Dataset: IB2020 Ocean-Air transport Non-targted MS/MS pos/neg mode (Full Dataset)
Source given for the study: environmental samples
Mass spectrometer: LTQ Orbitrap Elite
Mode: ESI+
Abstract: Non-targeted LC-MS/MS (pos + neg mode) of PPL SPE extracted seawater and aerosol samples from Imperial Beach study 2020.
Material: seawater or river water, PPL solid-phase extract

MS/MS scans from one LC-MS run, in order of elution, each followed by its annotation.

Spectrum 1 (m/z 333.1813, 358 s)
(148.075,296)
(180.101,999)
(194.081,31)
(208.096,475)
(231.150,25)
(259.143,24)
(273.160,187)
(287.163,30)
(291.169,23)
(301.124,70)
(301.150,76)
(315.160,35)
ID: C18H25N2O4+; most likely C18H24N2O4 as [M+H]+. No structure assigned. Estimated probability 0.95.

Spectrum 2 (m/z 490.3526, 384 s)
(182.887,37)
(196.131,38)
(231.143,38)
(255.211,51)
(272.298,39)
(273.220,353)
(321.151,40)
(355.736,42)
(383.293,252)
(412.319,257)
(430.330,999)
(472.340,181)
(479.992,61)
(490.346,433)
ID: C29H48NO5+; most likely C29H47NO5 as [M+H]+. No structure assigned. Likely class: Steroids and steroid derivatives. Estimated probability 0.92.
Ranked candidates for C29H47NO5 [M+H]+: 0.17 CC(=O)OC1CC(CO)CNC12OC1CC3C4CCC5CC(O)CCC5(C)C4CCC3(C)C1C2C (in silico); 0.83 something else

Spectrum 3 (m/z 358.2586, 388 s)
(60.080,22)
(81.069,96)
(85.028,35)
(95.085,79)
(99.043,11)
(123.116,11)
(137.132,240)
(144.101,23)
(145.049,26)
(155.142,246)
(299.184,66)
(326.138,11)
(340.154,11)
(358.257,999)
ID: The ion is C19H36NO5+. Estimated probability 0.99.

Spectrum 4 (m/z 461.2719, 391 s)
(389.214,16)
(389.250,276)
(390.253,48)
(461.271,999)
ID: C21H42NaO9+; most likely C21H42O9 as [M+Na]+. No structure assigned. Estimated probability 0.98.
Ranked candidates for C21H42O9 [M+Na]+: 0.47 CCCCCCOCCOCCOCCOCCOCCOCCOCCC(=O)O; 0.06 CC(O)COC(C)COC(C)COC(C)COC(C)COC(C)COCCC(=O)O; 0.03 CC(O)COC(C)COC(C)COC(C)COC(C)COC(C)COC(C)C(=O)O (in silico); 0.44 something else

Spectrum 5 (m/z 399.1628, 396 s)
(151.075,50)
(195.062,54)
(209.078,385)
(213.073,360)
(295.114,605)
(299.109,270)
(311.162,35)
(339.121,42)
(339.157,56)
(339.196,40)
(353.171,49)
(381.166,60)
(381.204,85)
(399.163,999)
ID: C17H28NaO9+; most likely C17H28O9 as [M+Na]+. No structure assigned. Estimated probability 0.94.
Ranked candidates for C17H28O9 [M+Na]+: 0.20 COC(=O)CC(C)OC(=O)CC(C)OC(=O)CC(C)OC(=O)CC(C)O (in silico); 0.80 something else

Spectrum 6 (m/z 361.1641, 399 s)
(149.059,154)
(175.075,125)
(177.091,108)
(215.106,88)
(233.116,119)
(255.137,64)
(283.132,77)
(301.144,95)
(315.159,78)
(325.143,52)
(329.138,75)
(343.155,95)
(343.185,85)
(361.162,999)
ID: The ion is C20H25O6+. Estimated probability 1.00.

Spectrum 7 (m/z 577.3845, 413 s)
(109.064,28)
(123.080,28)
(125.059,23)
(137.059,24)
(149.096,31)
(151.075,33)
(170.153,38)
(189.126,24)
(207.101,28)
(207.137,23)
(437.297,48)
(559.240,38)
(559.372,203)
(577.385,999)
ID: Best ion formula, uncertain: C32H53N2O7+. This ion alone may not settle the call. Estimated probability 0.70.

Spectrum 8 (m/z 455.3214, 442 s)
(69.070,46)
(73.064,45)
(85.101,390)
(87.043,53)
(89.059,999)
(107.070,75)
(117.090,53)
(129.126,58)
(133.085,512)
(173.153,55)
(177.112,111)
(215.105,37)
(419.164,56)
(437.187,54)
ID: C22H47O9+; most likely C22H46O9 as [M+H]+. No structure assigned. Likely class: Organooxygen compounds. Estimated probability 0.95.
Ranked candidates for C22H46O9 [M+H]+: 0.16 CCCCCCOCCOCCOCCOCCOCCOCCOCCOCCO; 0.04 CCC(C)CCOCCOCCOCCOCCOCCOCCOCCOCCO; 0.80 something else

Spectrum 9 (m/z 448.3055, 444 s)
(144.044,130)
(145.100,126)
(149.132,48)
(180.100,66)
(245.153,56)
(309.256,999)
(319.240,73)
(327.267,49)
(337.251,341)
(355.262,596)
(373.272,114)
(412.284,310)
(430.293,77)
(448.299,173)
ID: The ion is C26H42NO5+. Estimated probability 1.00.

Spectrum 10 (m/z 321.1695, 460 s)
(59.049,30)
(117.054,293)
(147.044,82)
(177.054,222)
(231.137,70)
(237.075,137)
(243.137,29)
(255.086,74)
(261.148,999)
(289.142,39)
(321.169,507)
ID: C18H25O5+; most likely C18H24O5 as [M+H]+. No structure assigned. Estimated probability 0.89.

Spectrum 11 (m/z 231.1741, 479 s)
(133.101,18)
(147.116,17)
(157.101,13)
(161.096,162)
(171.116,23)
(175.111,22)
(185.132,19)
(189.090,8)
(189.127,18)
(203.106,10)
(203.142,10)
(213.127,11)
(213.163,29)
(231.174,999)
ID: The ion is C16H23O+. Estimated probability 0.99.

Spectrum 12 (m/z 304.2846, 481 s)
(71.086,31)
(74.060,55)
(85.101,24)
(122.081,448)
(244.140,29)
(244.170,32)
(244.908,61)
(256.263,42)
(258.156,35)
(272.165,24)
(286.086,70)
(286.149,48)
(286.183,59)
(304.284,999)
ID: The ion is C17H38NO3+. Estimated probability 0.93.
Ranked candidates for C17H38NO3 [M]+: 0.14 CCCCCCCCCCCCC[N+](O)(CCO)CCO (in silico); 0.86 something else
